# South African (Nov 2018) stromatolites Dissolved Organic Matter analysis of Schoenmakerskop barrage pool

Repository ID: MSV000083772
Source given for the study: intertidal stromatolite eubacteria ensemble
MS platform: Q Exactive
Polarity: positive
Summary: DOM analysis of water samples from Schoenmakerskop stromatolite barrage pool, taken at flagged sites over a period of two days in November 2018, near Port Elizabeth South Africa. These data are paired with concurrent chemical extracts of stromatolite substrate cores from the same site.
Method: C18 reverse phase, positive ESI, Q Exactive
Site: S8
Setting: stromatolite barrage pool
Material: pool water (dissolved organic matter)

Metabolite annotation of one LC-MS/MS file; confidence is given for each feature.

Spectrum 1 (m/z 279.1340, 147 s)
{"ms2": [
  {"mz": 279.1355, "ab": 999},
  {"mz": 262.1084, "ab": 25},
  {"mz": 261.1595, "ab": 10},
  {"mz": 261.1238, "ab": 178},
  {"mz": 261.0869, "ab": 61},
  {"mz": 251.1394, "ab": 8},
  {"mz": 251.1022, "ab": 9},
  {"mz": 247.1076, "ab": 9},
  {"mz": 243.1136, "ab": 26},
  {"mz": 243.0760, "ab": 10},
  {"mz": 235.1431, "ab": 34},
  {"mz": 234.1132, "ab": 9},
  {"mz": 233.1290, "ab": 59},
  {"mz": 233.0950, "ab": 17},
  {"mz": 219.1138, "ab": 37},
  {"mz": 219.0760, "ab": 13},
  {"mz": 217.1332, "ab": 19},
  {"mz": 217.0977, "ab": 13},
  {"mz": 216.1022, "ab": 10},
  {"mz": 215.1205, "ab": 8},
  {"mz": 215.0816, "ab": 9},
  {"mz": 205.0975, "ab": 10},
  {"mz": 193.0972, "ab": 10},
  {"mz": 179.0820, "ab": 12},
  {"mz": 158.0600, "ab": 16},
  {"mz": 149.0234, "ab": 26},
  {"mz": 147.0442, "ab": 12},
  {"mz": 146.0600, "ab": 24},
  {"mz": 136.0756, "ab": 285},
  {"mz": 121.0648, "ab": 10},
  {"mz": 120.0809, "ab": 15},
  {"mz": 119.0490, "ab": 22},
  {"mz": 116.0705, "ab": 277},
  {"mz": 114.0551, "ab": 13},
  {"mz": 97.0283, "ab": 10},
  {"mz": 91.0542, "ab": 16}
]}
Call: Not annotated.

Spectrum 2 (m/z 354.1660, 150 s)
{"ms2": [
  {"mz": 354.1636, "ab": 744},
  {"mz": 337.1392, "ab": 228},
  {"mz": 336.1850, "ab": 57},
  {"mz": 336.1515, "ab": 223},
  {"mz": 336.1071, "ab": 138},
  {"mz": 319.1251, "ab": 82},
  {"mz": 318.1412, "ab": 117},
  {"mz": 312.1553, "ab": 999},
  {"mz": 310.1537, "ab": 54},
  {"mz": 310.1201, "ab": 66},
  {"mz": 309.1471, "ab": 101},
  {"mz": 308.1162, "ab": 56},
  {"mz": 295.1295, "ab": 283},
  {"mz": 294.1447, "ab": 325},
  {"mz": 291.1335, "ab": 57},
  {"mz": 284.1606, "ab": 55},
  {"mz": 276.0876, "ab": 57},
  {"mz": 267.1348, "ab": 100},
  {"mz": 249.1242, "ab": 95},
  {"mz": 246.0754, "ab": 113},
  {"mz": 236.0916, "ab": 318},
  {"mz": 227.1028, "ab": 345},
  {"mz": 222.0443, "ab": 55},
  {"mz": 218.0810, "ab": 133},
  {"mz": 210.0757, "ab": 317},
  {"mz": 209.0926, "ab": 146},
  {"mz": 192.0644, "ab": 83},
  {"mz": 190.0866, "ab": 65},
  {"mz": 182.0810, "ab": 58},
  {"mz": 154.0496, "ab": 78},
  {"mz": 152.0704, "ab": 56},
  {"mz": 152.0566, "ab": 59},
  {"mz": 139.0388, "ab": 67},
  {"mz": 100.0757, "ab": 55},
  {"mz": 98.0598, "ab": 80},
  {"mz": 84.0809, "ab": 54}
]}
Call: No confident match or formula.

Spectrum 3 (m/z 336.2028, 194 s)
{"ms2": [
  {"mz": 336.2011, "ab": 845, "ion": "C16H26N5O3+ (precursor)"},
  {"mz": 319.1284, "ab": 41},
  {"mz": 318.1820, "ab": 28},
  {"mz": 318.1387, "ab": 151},
  {"mz": 318.0999, "ab": 56},
  {"mz": 300.1258, "ab": 38},
  {"mz": 291.1345, "ab": 33},
  {"mz": 290.1414, "ab": 52},
  {"mz": 290.1064, "ab": 24},
  {"mz": 277.1541, "ab": 64, "ion": "C15H21N2O3+ loss of CH5N3"},
  {"mz": 276.1687, "ab": 43},
  {"mz": 276.1264, "ab": 27},
  {"mz": 274.1480, "ab": 25},
  {"mz": 272.1297, "ab": 44},
  {"mz": 272.0930, "ab": 20},
  {"mz": 234.1129, "ab": 32},
  {"mz": 206.0800, "ab": 43},
  {"mz": 199.1187, "ab": 912, "ion": "C8H15N4O2+"},
  {"mz": 182.0925, "ab": 216, "ion": "C8H12N3O2+"},
  {"mz": 157.1079, "ab": 23},
  {"mz": 157.0974, "ab": 21},
  {"mz": 155.0817, "ab": 21},
  {"mz": 141.0655, "ab": 70, "ion": "C6H9N2O2+"},
  {"mz": 140.0814, "ab": 26},
  {"mz": 140.0704, "ab": 64, "ion": "C7H10NO2+"},
  {"mz": 139.0865, "ab": 49, "ion": "C7H11N2O+"},
  {"mz": 138.0912, "ab": 25},
  {"mz": 136.0753, "ab": 21},
  {"mz": 131.1290, "ab": 999, "ion": "C5H15N4+"},
  {"mz": 121.0646, "ab": 166, "ion": "C8H9O+"},
  {"mz": 115.0865, "ab": 44, "ion": "C5H11N2O+"},
  {"mz": 114.1025, "ab": 667, "ion": "C5H12N3+"},
  {"mz": 98.0599, "ab": 24},
  {"mz": 97.0760, "ab": 38},
  {"mz": 86.0964, "ab": 24}
]}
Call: Likely formula C16H25N5O3 ([M+H]+, ion C16H26N5O3+). Estimated probability 0.98.
Candidates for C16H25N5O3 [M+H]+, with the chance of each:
  0.18 N=C(N)NCCCCNC(=O)CC(=O)NCCc1ccc(O)cc1 (in silico)
  0.82 other

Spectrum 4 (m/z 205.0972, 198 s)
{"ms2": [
  {"mz": 205.0970, "ab": 999, "ion": "C11H13N2O2+ (precursor)"},
  {"mz": 188.1067, "ab": 32},
  {"mz": 188.0703, "ab": 8, "ion": "C11H10NO2+ loss of NH3"},
  {"mz": 187.1246, "ab": 5},
  {"mz": 187.0881, "ab": 13},
  {"mz": 187.0494, "ab": 5},
  {"mz": 177.1024, "ab": 39, "ion": "C10H13N2O+ loss of CO"},
  {"mz": 177.0660, "ab": 8, "ion": "C9H9N2O2+ loss of C2H4"},
  {"mz": 161.0708, "ab": 32, "ion": "C9H9N2O+ loss of C2H4O"},
  {"mz": 160.0755, "ab": 24, "ion": "C10H10NO+ loss of CH3NO"},
  {"mz": 159.1152, "ab": 6},
  {"mz": 159.0916, "ab": 50, "ion": "C10H11N2+ loss of CH2O2"},
  {"mz": 146.0837, "ab": 11, "ion": "C9H10N2+•"},
  {"mz": 145.1012, "ab": 5},
  {"mz": 144.0806, "ab": 5, "ion": "C10H10N+ loss of CH3NO2"},
  {"mz": 141.0908, "ab": 16},
  {"mz": 136.0756, "ab": 14, "ion": "C8H10NO+ loss of C3H3NO"},
  {"mz": 134.0963, "ab": 108, "ion": "C9H12N+ loss of C2HNO2"},
  {"mz": 131.0854, "ab": 7, "ion": "C10H11+ loss of CH2N2O2"},
  {"mz": 123.0802, "ab": 7, "ion": "C8H11O+ loss of C3H2N2O"},
  {"mz": 122.0602, "ab": 5, "ion": "C7H8NO+ loss of C4H5NO"},
  {"mz": 117.0700, "ab": 6, "ion": "C9H9+ loss of C2H4N2O2"},
  {"mz": 111.0439, "ab": 6, "ion": "C6H7O2+ loss of C5H6N2"},
  {"mz": 105.0698, "ab": 41, "ion": "C8H9+"},
  {"mz": 95.0855, "ab": 8, "ion": "C7H11+"}
]}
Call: Ion formula C11H13N2O2+; adduct and structure open. Estimated probability 1.00.

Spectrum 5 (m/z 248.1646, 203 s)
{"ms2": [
  {"mz": 248.1644, "ab": 999, "ion": "C15H22NO2+ (precursor)"},
  {"mz": 233.1410, "ab": 106, "ion": "C14H19NO2+•"},
  {"mz": 231.1136, "ab": 6},
  {"mz": 230.1546, "ab": 10, "ion": "C15H20NO+ loss of H2O"},
  {"mz": 230.1153, "ab": 33},
  {"mz": 230.0789, "ab": 21},
  {"mz": 230.0437, "ab": 15},
  {"mz": 220.1337, "ab": 5, "ion": "C13H18NO2+ loss of C2H4"},
  {"mz": 220.0939, "ab": 5},
  {"mz": 220.0596, "ab": 7},
  {"mz": 215.1303, "ab": 8},
  {"mz": 213.1118, "ab": 7},
  {"mz": 213.0767, "ab": 7},
  {"mz": 212.0709, "ab": 8},
  {"mz": 203.1175, "ab": 6},
  {"mz": 202.1580, "ab": 6, "ion": "C14H20N+ loss of CH2O2"},
  {"mz": 202.1227, "ab": 8, "ion": "C13H16NO+ loss of C2H6O"},
  {"mz": 202.0835, "ab": 9},
  {"mz": 202.0485, "ab": 6},
  {"mz": 188.0698, "ab": 6},
  {"mz": 186.0907, "ab": 16, "ion": "C12H12NO+ loss of C3H10O"},
  {"mz": 174.0896, "ab": 6},
  {"mz": 174.0548, "ab": 16},
  {"mz": 171.0654, "ab": 7},
  {"mz": 162.0914, "ab": 5, "ion": "C10H12NO+ loss of C5H10O"},
  {"mz": 158.0595, "ab": 7},
  {"mz": 120.0808, "ab": 14, "ion": "C8H10N+"},
  {"mz": 99.0916, "ab": 20}
]}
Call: Ion formula C15H22NO2+; adduct and structure open. Estimated probability 0.98.

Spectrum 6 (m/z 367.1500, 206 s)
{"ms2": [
  {"mz": 367.1458, "ab": 459, "ion": "C17H23N2O7+ (precursor)"},
  {"mz": 349.1774, "ab": 135},
  {"mz": 349.1359, "ab": 240},
  {"mz": 349.1003, "ab": 140},
  {"mz": 335.1237, "ab": 299, "ion": "C16H19N2O6+ loss of CH4O"},
  {"mz": 331.1232, "ab": 79},
  {"mz": 331.0882, "ab": 251},
  {"mz": 323.1965, "ab": 602},
  {"mz": 321.1407, "ab": 89},
  {"mz": 317.1133, "ab": 182, "ion": "C16H17N2O5+ loss of CH6O2"},
  {"mz": 307.1657, "ab": 170},
  {"mz": 305.1124, "ab": 102, "ion": "C15H17N2O5+ loss of C2H6O2"},
  {"mz": 303.1246, "ab": 117},
  {"mz": 303.0886, "ab": 65},
  {"mz": 299.1024, "ab": 232, "ion": "C16H15N2O4+ loss of CH8O3"},
  {"mz": 291.1699, "ab": 999},
  {"mz": 289.1158, "ab": 94},
  {"mz": 287.1025, "ab": 294, "ion": "C15H15N2O4+ loss of C2H8O3"},
  {"mz": 285.1147, "ab": 76},
  {"mz": 281.0919, "ab": 140, "ion": "C16H13N2O3+ loss of CH10O4"},
  {"mz": 271.1078, "ab": 579, "ion": "C15H15N2O3+ loss of C2H8O4"},
  {"mz": 245.0927, "ab": 211, "ion": "C13H13N2O3+"},
  {"mz": 243.1120, "ab": 86, "ion": "C14H15N2O2+"},
  {"mz": 231.1493, "ab": 629, "ion": "C14H19N2O+"},
  {"mz": 229.0968, "ab": 124, "ion": "C13H13N2O2+"},
  {"mz": 224.0905, "ab": 95},
  {"mz": 221.1286, "ab": 147, "ion": "C12H17N2O2+"},
  {"mz": 215.1046, "ab": 69},
  {"mz": 201.0894, "ab": 61},
  {"mz": 189.1051, "ab": 65},
  {"mz": 173.0956, "ab": 71, "ion": "C12H13O+"},
  {"mz": 153.1021, "ab": 142, "ion": "C8H13N2O+"},
  {"mz": 136.0755, "ab": 109, "ion": "C8H10NO+"},
  {"mz": 123.0800, "ab": 64},
  {"mz": 121.0759, "ab": 197, "ion": "C7H9N2+"},
  {"mz": 116.0705, "ab": 276, "ion": "C5H10NO2+"}
]}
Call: Likely formula C17H22N2O7 ([M+H]+, ion C17H23N2O7+). Estimated probability 0.92.

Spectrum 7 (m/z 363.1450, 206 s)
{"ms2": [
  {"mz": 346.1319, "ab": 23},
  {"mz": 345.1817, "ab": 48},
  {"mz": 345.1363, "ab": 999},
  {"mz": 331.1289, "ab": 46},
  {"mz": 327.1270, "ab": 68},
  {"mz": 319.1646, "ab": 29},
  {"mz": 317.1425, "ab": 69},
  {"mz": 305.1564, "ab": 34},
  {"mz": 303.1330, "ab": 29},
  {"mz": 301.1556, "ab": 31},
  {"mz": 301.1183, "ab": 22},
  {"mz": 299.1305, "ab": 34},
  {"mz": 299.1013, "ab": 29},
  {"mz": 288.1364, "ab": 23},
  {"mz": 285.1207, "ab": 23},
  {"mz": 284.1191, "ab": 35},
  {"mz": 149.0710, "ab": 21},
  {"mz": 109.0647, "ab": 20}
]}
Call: Not annotated.

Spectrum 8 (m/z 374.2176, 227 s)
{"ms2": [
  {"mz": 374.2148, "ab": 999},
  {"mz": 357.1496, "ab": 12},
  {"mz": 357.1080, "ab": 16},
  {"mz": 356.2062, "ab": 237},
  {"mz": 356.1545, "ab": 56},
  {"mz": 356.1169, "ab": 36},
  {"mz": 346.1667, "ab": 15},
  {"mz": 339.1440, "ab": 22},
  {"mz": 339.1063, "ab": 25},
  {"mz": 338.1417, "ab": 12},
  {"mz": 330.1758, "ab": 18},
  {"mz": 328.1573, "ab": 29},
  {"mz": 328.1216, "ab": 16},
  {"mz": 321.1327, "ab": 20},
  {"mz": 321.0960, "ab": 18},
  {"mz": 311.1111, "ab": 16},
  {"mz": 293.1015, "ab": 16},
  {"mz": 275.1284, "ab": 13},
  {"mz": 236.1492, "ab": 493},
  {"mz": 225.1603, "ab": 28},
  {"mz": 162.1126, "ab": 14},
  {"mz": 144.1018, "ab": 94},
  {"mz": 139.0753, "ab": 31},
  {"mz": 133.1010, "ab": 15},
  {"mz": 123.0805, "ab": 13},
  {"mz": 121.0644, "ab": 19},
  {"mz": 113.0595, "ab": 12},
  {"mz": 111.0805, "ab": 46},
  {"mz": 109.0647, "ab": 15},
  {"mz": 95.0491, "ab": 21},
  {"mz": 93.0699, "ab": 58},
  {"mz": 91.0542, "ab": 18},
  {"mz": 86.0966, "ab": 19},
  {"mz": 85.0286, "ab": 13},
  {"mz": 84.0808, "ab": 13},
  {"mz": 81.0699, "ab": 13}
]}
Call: Not annotated.
